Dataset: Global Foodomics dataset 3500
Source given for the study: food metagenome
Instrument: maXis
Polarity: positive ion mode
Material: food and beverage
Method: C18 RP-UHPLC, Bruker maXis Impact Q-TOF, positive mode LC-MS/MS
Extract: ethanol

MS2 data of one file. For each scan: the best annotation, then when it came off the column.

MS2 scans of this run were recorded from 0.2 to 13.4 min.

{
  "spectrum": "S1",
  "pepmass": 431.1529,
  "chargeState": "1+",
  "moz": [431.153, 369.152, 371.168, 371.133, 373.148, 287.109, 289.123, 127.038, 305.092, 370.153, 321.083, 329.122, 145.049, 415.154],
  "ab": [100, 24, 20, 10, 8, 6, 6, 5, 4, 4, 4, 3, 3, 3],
  "annotation": ["precursor", "C16H26NaO8+", "", "C17H23O9+", "C15H26NaO9+", "", "", "C6H7O3+", "", "", "", "C13H22NaO8+", "C6H9O4+", ""]
}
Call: C17H28NaO11+; most likely C17H28O11 as [M+Na]+. No structure assigned. Likely class: Saccharolipids. Estimated probability 0.96. Eluted at 3.0 min.

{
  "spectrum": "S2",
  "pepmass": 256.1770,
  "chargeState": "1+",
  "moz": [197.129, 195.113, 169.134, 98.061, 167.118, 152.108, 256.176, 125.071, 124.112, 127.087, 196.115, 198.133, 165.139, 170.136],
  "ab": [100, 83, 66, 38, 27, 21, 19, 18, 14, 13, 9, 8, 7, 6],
  "annotation": ["C10H17N2O2+", "C10H15N2O2+", "C9H17N2O+", "C5H8NO+", "C9H15N2O+", "C9H14NO+", "precursor", "C6H9N2O+", "C8H14N+", "C6H11N2O+", "", "", "C10H17N2+", ""]
}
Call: Best ion formula, uncertain: C11H22N5O2+. Likely class: Carboxylic acids and derivatives. Estimated probability 0.67. Eluted at 0.4 min.
Structure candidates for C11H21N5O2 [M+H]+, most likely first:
  CC(C)C1NC(=O)C(CCCNC(=N)N)NC1=O (in silico) 16%
  other 84%

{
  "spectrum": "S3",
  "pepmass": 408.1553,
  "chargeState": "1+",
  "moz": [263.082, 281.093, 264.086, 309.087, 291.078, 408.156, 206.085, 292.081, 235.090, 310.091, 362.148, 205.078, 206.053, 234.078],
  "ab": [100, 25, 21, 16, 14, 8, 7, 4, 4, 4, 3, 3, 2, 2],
  "annotation": ["C16H11N2O2+", "C16H13N2O3+", "", "C17H13N2O4+", "", "precursor", "", "", "", "", "", "", "", ""]
}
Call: C22H22N3O5+; most likely C22H21N3O5 as [M+H]+. No structure assigned. Estimated probability 0.92. Eluted at 5.6 min.
Structure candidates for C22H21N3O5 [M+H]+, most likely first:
  CC(C)C(NC(=O)c1cc2c([nH]c3ccccc32)c(-c2ccc(CO)o2)n1)C(=O)O (in silico) 23%
  other 77%

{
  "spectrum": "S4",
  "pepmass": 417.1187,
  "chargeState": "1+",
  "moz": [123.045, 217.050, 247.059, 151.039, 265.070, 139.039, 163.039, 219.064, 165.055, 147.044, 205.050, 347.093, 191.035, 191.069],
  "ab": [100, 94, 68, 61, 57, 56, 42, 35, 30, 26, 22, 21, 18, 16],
  "annotation": ["C7H7O2+", "C12H9O4+", "C13H11O5+", "C8H7O3+", "C13H13O6+", "C7H7O3+", "C9H7O3+", "", "C9H9O3+", "C9H7O2+", "C11H9O4+", "", "C10H7O4+", ""]
}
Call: C21H21O9+; most likely C21H20O9 as [M+H]+. No structure assigned. Estimated probability 0.95. Eluted at 3.6 min.

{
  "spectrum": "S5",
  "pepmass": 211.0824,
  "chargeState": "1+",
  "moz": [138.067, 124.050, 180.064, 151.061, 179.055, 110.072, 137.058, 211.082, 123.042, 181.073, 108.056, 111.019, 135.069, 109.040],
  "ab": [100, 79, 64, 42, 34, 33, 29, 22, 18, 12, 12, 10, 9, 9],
  "annotation": ["C6H8N3O+", "C5H6N3O+", "C7H8N4O2+•", "C6H7N4O+", "", "C5H8N3+", "C6H7N3O+•", "precursor", "C5H5N3O+•", "C7H9N4O2+", "C5H6N3+", "C4H3N2O2+", "", "C5H5N2O+"]
}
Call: C8H11N4O3+; most likely C8H10N4O3 as [M+H]+. No structure assigned. Likely class: Imidazopyrimidines. Estimated probability 0.97. Eluted at 1.3 min.
Structure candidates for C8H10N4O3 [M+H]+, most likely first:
  COn1c(=O)c2c(ncn2C)n(C)c1=O (in silico) 17%
  1-methoxy-3,8-dimethyl-7H-purine-2,6-dione, COn1c(=O)c2[nH]c(C)nc2n(C)c1=O 4%
  6-methoxy-1,4-dimethylpyrazolo[4,5-d]pyrimidine-5,7-dione, COn1c(=O)c2c(cnn2C)n(C)c1=O 4%
  6-methoxy-2,4-dimethylpyrazolo[4,3-d]pyrimidine-5,7-dione, COn1c(=O)c2nn(C)cc2n(C)c1=O 3%
  other 72%

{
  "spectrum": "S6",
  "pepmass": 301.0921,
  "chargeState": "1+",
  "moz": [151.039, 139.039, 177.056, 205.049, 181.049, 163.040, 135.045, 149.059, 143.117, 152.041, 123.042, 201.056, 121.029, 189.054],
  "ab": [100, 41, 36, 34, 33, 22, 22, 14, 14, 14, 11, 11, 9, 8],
  "annotation": ["C8H7O3+", "C7H7O3+", "", "C11H9O4+", "C9H9O4+", "C9H7O3+", "", "C9H9O2+", "", "", "", "C12H9O3+", "C7H5O2+", "C11H9O3+"]
}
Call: The ion is C13H17O8+. Estimated probability 1.00. Eluted at 2.8 min.

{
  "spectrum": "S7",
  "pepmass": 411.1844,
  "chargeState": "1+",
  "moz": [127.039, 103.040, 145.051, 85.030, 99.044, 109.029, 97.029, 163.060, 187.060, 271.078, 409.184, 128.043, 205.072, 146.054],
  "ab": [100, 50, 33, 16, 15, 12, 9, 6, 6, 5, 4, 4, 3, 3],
  "annotation": ["C6H7O3+", "C4H7O3+", "", "", "C5H7O2+", "C6H5O2+", "C5H5O2+", "C6H11O5+", "C8H11O5+", "", "", "", "", ""]
}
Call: C17H31O11+; most likely C17H30O11 as [M+H]+. No structure assigned. Likely class: Saccharolipids. Estimated probability 0.97. Eluted at 3.2 min.
Structure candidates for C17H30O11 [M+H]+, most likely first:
  CC(O)CC(C)OC1OC(COC(=O)CC(C)(O)CC(=O)O)C(O)C(O)C1O (in silico) 13%
  other 87%

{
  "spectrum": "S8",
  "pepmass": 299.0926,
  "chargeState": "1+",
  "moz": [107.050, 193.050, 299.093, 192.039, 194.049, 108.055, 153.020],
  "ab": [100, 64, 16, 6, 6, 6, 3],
  "annotation": ["C7H7O+", "C10H9O4+", "precursor", "", "", "", ""]
}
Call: C17H15O5+; most likely C17H14O5 as [M+H]+. No structure assigned. Likely class: Benzopyrans. Estimated probability 1.00. Eluted at 5.1 min.

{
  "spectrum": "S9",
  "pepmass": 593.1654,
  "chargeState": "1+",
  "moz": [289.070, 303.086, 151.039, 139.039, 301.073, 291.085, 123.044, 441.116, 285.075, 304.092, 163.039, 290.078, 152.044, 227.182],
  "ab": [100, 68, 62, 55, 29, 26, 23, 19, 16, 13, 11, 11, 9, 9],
  "annotation": ["C15H13O6+", "C16H15O6+", "C8H7O3+", "C7H7O3+", "", "", "C7H7O2+", "", "C16H13O5+", "", "C9H7O3+", "C15H14O6+•", "", ""]
}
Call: C31H29O12+; most likely C31H28O12 as [M+H]+. No structure assigned. Likely class: Flavonoids. Estimated probability 0.98. Eluted at 4.3 min.
Structure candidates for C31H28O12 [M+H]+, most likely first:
  8,8'-Methylenebiscatechin, Oc1ccc(C2Oc3c(Cc4c(O)cc(O)c5c4OC(c4ccc(O)c(O)c4)C(O)C5)c(O)cc(O)c3CC2O)cc1O 10%
  Oc1ccc(C2Oc3cc(O)c(Cc4c(O)cc(O)c5c4OC(c4ccc(O)c(O)c4)C(O)C5)c(O)c3CC2O)cc1O 9%
  Oc1ccc(C2Oc3cc(O)c(Cc4c(O)cc5c(c4O)CC(O)C(c4ccc(O)c(O)c4)O5)c(O)c3CC2O)cc1O 8%
  other 73%

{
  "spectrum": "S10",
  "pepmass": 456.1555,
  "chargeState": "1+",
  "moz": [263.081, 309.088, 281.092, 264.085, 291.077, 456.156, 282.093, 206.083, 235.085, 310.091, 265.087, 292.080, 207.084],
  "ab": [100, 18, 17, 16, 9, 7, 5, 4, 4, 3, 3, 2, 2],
  "annotation": ["C16H11N2O2+", "C17H13N2O4+", "C16H13N2O3+", "", "C17H11N2O3+", "precursor", "", "", "", "", "", "", ""]
}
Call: C26H22N3O5+; most likely C26H21N3O5 as [M+H]+. No structure assigned. Estimated probability 0.92. Eluted at 5.9 min.
Structure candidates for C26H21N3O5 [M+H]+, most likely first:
  O=C(NC(Cc1ccccc1)C(=O)O)c1cc2c([nH]c3ccccc32)c(-c2ccc(CO)o2)n1 (in silico) 21%
  other 79%

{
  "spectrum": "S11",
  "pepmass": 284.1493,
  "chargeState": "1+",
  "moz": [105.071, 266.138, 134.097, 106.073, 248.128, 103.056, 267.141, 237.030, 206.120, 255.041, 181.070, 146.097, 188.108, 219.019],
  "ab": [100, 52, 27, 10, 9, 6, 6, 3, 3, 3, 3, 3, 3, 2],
  "annotation": ["C8H9+", "C14H20NO4+", "C9H12N+", "", "C14H18NO3+", "", "", "", "", "", "", "", "", ""]
}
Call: C14H22NO5+; most likely C14H21NO5 as [M+H]+. No structure assigned. Estimated probability 0.97. Eluted at 0.7 min.

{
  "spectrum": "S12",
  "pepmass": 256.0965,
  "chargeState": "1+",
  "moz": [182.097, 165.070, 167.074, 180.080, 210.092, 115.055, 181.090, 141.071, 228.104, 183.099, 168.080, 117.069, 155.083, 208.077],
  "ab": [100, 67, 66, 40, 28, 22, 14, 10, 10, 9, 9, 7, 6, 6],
  "annotation": ["C13H12N+", "C13H9+", "C12H9N+•", "C13H10N+", "C14H12NO+", "C9H7+", "", "C11H9+", "", "", "", "C9H9+", "", "C14H10NO+"]
}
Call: C15H14NO3+; most likely C15H13NO3 as [M+H]+. No structure assigned. Estimated probability 0.97. Eluted at 5.4 min.
Structure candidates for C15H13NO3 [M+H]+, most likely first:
  O=Cc1ccc2n1C(Cc1ccccc1)C(=O)OC2 37%
  O=C(O)Cc1cc2c([nH]1)C(=O)c1ccccc1CC2 4%
  other 59%

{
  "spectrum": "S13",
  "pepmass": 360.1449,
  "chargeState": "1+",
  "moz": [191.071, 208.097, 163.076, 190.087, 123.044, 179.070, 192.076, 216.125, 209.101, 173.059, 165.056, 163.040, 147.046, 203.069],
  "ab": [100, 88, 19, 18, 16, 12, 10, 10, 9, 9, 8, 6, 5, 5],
  "annotation": ["C11H11O3+", "C11H14NO3+", "C10H11O2+", "C11H12NO2+", "C7H7O2+", "C10H11O3+", "", "", "", "C11H9O2+", "", "C9H7O3+", "", ""]
}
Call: C19H22NO6+; most likely C19H21NO6 as [M+H]+. No structure assigned. Likely class: Flavonoids. Estimated probability 0.96. Eluted at 3.4 min.
Structure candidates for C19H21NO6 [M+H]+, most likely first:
  Oc1ccc(C2Oc3cc(O)c(C4CCCN4)c(O)c3CC2O)cc1O (in silico) 12%
  Oc1ccc(C2Oc3c(c(O)cc(O)c3C3CCCN3)CC2O)cc1O (in silico) 3%
  other 85%

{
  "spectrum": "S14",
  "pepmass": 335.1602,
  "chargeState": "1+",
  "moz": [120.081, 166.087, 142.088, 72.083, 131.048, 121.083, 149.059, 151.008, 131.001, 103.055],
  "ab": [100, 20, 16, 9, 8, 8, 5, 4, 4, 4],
  "annotation": ["C8H10N+", "C9H12NO2+", "", "", "", "", "C9H9O2+", "", "", ""]
}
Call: C17H23N2O5+; most likely C17H22N2O5 as [M+H]+. No structure assigned. Likely class: Carboxylic acids and derivatives. Estimated probability 0.99. Eluted at 4.7 min.
Structure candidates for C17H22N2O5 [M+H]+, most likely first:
  CC(=O)C(=O)NC(C(=O)NC(Cc1ccccc1)C(=O)O)C(C)C (in silico) 20%
  other 80%

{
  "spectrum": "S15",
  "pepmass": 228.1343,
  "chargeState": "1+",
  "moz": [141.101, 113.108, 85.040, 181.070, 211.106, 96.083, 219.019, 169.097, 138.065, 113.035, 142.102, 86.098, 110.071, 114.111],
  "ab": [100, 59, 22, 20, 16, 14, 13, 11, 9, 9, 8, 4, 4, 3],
  "annotation": ["C7H13N2O+", "C6H13N2+", "C3H5N2O+", "", "", "", "", "C8H13N2O2+", "", "C4H5N2O2+", "", "", "C5H8N3+", ""]
}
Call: The ion is C10H18N3O3+. This ion alone may not settle the call. Estimated probability 0.94. Eluted at 0.7 min.

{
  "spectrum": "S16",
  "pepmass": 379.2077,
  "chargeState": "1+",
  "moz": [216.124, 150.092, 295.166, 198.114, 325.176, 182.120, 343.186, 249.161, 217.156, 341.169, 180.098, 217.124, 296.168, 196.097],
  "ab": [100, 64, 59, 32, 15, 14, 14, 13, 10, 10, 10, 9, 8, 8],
  "annotation": ["C10H18NO4+", "C9H12NO+", "C15H23N2O4+", "C13H14N2+•", "C16H25N2O5+", "", "C16H27N2O6+", "", "C10H21N2O3+", "", "", "", "", "C10H14NO3+"]
}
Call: C16H31N2O8+; most likely C16H30N2O8 as [M+H]+. No structure assigned. Likely class: Carboxylic acids and derivatives. Estimated probability 0.97. Eluted at 0.6 min.
Structure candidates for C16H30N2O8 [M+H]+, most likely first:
  CC(C)C(NC(=O)C(NCC(=O)C(O)C(O)C(O)CO)C(C)C)C(=O)O (in silico) 10%
  CC(C)C(NC(=O)C(NCC1(O)OCC(O)C(O)C1O)C(C)C)C(=O)O (in silico) 4%
  other 86%

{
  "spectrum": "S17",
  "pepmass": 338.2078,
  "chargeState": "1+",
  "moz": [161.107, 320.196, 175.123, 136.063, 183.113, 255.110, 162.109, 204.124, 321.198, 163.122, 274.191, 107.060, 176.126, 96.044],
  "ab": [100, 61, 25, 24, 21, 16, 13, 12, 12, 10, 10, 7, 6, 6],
  "annotation": ["C10H13N2+", "C17H26N3O3+", "C11H15N2+", "C7H8N2O+•", "C9H15N2O2+", "", "", "", "", "C10H15N2+", "C16H24N3O+", "C6H7N2+", "", "C5H6NO+"]
}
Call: C17H28N3O4+; most likely C17H27N3O4 as [M+H]+. No structure assigned. Likely class: Carboxylic acids and derivatives. Estimated probability 0.79. Eluted at 3.7 min.

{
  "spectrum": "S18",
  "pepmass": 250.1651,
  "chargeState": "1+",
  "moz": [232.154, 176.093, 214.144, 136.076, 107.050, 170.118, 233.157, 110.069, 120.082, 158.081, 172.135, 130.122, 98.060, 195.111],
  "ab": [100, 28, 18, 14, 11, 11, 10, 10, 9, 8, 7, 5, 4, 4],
  "annotation": ["C11H22NO4+", "", "C11H20NO3+", "C8H10NO+", "C7H7O+", "C9H16NO2+", "", "", "C8H10N+", "", "", "C7H16NO+", "C5H8NO+", ""]
}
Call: C11H24NO5+; most likely C11H23NO5 as [M+H]+. No structure assigned. Likely class: Organooxygen compounds. Estimated probability 0.95. Eluted at 0.5 min.
Structure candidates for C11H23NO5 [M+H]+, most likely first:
  3,4,5,6-tetrahydroxy-2-(pentylamino)hexanal, CCCCCNC(C=O)C(O)C(O)C(O)CO 17%
  CC(C)CCNC(C=O)C(O)C(O)C(O)CO (in silico) 6%
  CC(C)CCNCC1OC(O)(CO)C(O)C1O 4%
  other 73%

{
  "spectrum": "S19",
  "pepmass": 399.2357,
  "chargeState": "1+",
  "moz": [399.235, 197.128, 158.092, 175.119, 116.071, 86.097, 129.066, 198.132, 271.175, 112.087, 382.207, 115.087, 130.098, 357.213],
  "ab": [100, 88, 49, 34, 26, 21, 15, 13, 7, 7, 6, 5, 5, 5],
  "annotation": ["precursor", "C10H17N2O2+", "C6H12N3O2+", "C6H15N4O2+", "C5H10NO2+", "C5H12N+", "C5H9N2O2+", "", "", "C5H10N3+", "", "C5H11N2O+", "C5H12N3O+", "C16H29N4O5+"]
}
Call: C17H31N6O5+; most likely C17H30N6O5 as [M+H]+. No structure assigned. Likely class: Polypeptides. Estimated probability 0.97. Eluted at 0.9 min.
Structure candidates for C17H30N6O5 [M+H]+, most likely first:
  CC(C)CC(NC(=O)C1CCC(=O)N1)C(=O)NC(CCCN=C(N)N)C(=O)O 45%
  Pyroglutamylisoleucylarginine, CCC(C)C(NC(=O)C1CCC(=O)N1)C(=O)NC(CCCN=C(N)N)C(=O)O 12%
  other 43%

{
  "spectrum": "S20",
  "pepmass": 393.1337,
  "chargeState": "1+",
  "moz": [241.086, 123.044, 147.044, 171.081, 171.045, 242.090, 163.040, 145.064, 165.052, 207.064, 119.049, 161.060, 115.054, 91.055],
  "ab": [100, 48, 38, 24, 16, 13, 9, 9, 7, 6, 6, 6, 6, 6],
  "annotation": ["C15H13O3+", "C7H7O2+", "C9H7O2+", "C12H11O+", "C11H7O2+", "", "C9H7O3+", "C10H9O+", "", "", "C8H7O+", "C10H9O2+", "C9H7+", ""]
}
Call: C23H21O6+; most likely C23H20O6 as [M+H]+. No structure assigned. Estimated probability 0.97. Eluted at 5.0 min.
Structure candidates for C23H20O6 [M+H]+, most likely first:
  Oc1ccc(C2Oc3c(C=Cc4ccccc4)c(O)cc(O)c3CC2O)cc1O (in silico) 17%
  other 83%

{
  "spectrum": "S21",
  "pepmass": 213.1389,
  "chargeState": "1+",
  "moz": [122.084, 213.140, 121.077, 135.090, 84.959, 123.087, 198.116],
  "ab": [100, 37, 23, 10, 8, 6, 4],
  "annotation": ["C7H10N2+•", "precursor", "C7H9N2+", "", "", "", ""]
}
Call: C14H17N2+; most likely C14H16N2 as [M+H]+. No structure assigned. Estimated probability 1.00. Eluted at 5.7 min.
Structure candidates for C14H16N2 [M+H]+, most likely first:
  3,5-dimethyl-2-(2-phenylethyl)pyrazine, Cc1cnc(CCc2ccccc2)c(C)n1 9%
  2,5-dimethyl-3-(2-phenylethyl)pyrazine, Cc1cnc(C)c(CCc2ccccc2)n1 (in silico) 3%
  other 88%

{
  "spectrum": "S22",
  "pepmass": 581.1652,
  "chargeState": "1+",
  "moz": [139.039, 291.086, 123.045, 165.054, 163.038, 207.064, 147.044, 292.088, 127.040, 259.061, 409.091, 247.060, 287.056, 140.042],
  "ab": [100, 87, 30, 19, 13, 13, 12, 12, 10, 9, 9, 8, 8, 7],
  "annotation": ["C7H7O3+", "C15H15O6+", "C7H7O2+", "C9H9O3+", "C9H7O3+", "C11H11O4+", "C9H7O2+", "", "C6H7O3+", "C14H11O5+", "C22H17O8+", "C13H11O5+", "C15H11O6+", ""]
}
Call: The ion is C30H29O12+. Likely class: Flavonoids. Estimated probability 1.00. Eluted at 3.2 min.

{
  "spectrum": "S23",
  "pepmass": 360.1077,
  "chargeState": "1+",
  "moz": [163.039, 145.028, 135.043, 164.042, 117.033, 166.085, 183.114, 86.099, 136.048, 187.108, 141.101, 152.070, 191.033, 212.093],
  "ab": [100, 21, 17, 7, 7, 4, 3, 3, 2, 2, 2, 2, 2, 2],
  "annotation": ["C9H7O3+", "C9H5O2+", "C8H7O2+", "", "C8H5O+", "", "", "", "", "", "", "C8H10NO2+", "", ""]
}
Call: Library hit: Clovamide; C18H17NO7; [M+H]+; O=C(O)C(Cc1ccc(O)c(O)c1)NC(=O)C=Cc1ccc(O)c(O)c1. The spectrum does not separate it from 3-(3,4-dihydroxyphenyl)-2-[[(E)-3-(3,4-dihydroxyphenyl)prop-2-enoyl]amino]propanoic acid (O=C(CCc1ccc(O)c(O)c1)N=C(Cc1ccc(O)c(O)c1)C(=O)O). Compound class: Organic acids and derivatives > Carboxylic acids and derivatives. Eluted at 3.5 min.

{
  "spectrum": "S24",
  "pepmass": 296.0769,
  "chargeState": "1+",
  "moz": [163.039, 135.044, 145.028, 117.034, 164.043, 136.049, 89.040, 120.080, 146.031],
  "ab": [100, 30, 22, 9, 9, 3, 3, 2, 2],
  "annotation": ["C9H7O3+", "C8H7O2+", "C9H5O2+", "C8H5O+", "", "", "", "", ""]
}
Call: The ion is C13H14NO7+. Likely class: Carboxylic acids and derivatives. Estimated probability 1.00. Eluted at 1.4 min.

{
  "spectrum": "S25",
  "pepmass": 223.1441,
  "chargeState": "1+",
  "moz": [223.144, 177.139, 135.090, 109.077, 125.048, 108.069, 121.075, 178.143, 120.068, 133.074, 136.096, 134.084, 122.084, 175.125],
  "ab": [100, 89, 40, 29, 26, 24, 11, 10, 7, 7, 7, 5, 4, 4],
  "annotation": ["precursor", "C11H17N2+", "", "C6H9N2+", "C6H7NO2+•", "C6H8N2+•", "", "", "", "", "", "", "", ""]
}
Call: The ion is C12H19N2O2+. Likely class: Carboxylic acids and derivatives. Estimated probability 1.00. Eluted at 3.4 min.

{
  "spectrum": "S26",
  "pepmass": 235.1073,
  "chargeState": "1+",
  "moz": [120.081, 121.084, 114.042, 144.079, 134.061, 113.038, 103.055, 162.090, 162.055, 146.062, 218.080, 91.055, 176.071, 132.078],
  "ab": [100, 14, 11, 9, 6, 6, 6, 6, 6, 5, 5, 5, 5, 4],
  "annotation": ["C8H10N+", "", "", "", "C8H8NO+", "C9H5+", "C8H7+", "", "C9H8NO2+", "", "C12H12NO3+", "C7H7+", "C10H10NO2+", ""]
}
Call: C12H15N2O3+; most likely C12H14N2O3 as [M+H]+. No structure assigned. Likely class: Carboxylic acids and derivatives. Estimated probability 0.96. Eluted at 1.1 min.
Structure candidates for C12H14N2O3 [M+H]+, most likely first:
  CYCLO(-PHE-SER), O=C1NC(Cc2ccccc2)C(=O)NC1CO 43%
  6-benzyl-3-hydroxy-3-methylpiperazine-2,5-dione, CC1(O)NC(=O)C(Cc2ccccc2)NC1=O 6%
  NC(CO)C1=NC(Cc2ccccc2)C(=O)O1 (in silico) 3%
  other 48%

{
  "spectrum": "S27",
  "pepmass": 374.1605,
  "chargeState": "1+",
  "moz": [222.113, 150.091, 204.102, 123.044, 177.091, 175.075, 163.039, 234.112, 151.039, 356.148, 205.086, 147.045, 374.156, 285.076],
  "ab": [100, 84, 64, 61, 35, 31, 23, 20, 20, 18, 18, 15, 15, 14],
  "annotation": ["C12H16NO3+", "C9H12NO+", "C12H14NO2+", "C7H7O2+", "C11H13O2+", "C11H11O2+", "C9H7O3+", "C13H16NO3+", "C8H7O3+", "C20H22NO5+", "C12H13O3+", "C9H7O2+", "precursor", "C16H13O5+"]
}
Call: C20H24NO6+; most likely C20H23NO6 as [M+H]+. No structure assigned. Likely class: Flavonoids. Estimated probability 0.96. Eluted at 3.6 min.
Structure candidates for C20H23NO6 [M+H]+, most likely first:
  Oc1ccc(C2Oc3cc(O)c(C4CCCCN4)c(O)c3CC2O)cc1O (in silico) 8%
  Oc1ccc(C2Oc3c(c(O)cc(O)c3C3CCCCN3)CC2O)cc1O (in silico) 4%
  other 88%

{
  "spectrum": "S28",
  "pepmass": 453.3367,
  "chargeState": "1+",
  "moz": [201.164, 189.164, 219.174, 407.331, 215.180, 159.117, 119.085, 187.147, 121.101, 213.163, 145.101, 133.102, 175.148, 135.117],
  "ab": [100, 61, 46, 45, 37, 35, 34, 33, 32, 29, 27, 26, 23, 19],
  "annotation": ["C15H21+", "C14H21+", "C15H23O+", "C29H43O+", "C16H23+", "C12H15+", "C9H11+", "C14H19+", "C9H13+", "C16H21+", "C11H13+", "", "C13H19+", "C10H15+"]
}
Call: The ion is C30H45O3+. Likely class: Prenol lipids. Estimated probability 1.00. Eluted at 6.1 min.

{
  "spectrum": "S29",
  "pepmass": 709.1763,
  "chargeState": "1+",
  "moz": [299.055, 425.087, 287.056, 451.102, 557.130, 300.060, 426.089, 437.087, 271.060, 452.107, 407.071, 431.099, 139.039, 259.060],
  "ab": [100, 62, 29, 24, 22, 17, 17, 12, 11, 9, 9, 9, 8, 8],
  "annotation": ["C16H11O6+", "C22H17O9+", "C15H11O6+", "C24H19O9+", "C27H25O13+", "", "", "C23H17O9+", "C15H11O5+", "", "", "", "C7H7O3+", "C14H11O5+"]
}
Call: C35H33O16+; most likely C35H32O16 as [M+H]+. No structure assigned. Likely class: Flavonoids. Estimated probability 0.93. Eluted at 3.6 min.
Structure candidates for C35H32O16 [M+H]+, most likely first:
  Epicatechin-(2alpha->7,4alpha->8)-epicatechin 3-arabinoside, Oc1cc(O)c2c(c1)OC1(c3ccc(O)c(O)c3)Oc3cc(O)c4c(c3C2C1OC1OCC(O)C(O)C1O)OC(c1ccc(O)c(O)c1)C(O)C4 38%
  Oc1ccc(C2Oc3c(c(O)cc4c3C3c5c(O)cc(OC6OCC(O)C(O)C6O)cc5OC(c5ccc(O)c(O)c5)(O4)C3O)CC2O)cc1O (in silico) 5%
  other 57%

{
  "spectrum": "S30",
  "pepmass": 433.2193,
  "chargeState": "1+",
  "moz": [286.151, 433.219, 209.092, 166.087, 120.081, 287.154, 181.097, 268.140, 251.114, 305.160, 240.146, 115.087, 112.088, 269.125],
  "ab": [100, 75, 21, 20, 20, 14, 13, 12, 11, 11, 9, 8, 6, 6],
  "annotation": ["C11H20N5O4+", "precursor", "C10H13N2O3+", "C9H12NO2+", "C8H10N+", "", "C9H13N2O2+", "C11H18N5O3+", "C11H15N4O3+", "C15H21N4O3+", "C10H18N5O2+", "C5H11N2O+", "", "C11H17N4O4+"]
}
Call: C20H29N6O5+; most likely C20H28N6O5 as [M+H]+. No structure assigned. Likely class: Polypeptides. Estimated probability 0.97. Eluted at 2.9 min.
Structure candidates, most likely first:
  N=C(N)NCCCC(NC(=O)C1CCC(=O)N1)C(=O)NC(Cc1ccccc1)C(=O)O as [M+H]+ (in silico) 14%
  Glu-Arg-Phe, NC(N)=NCCCC(NC(=O)C(N)CCC(=O)O)C(=O)NC(Cc1ccccc1)C(=O)O as [M+H-H2O]+ 4%
  other 82%

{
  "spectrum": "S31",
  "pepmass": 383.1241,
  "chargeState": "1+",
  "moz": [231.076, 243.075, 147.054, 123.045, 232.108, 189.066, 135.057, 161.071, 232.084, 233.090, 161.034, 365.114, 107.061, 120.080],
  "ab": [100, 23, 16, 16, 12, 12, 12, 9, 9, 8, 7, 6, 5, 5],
  "annotation": ["C12H11N2O3+", "C10H13NO6+•", "", "C7H7O2+", "", "C10H9N2O2+", "", "C9H9N2O+", "", "", "C8H5N2O2+", "C20H17N2O5+", "C6H7N2+", "C8H10N+"]
}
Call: The ion is C20H19N2O6+. Estimated probability 0.90. Eluted at 3.4 min.
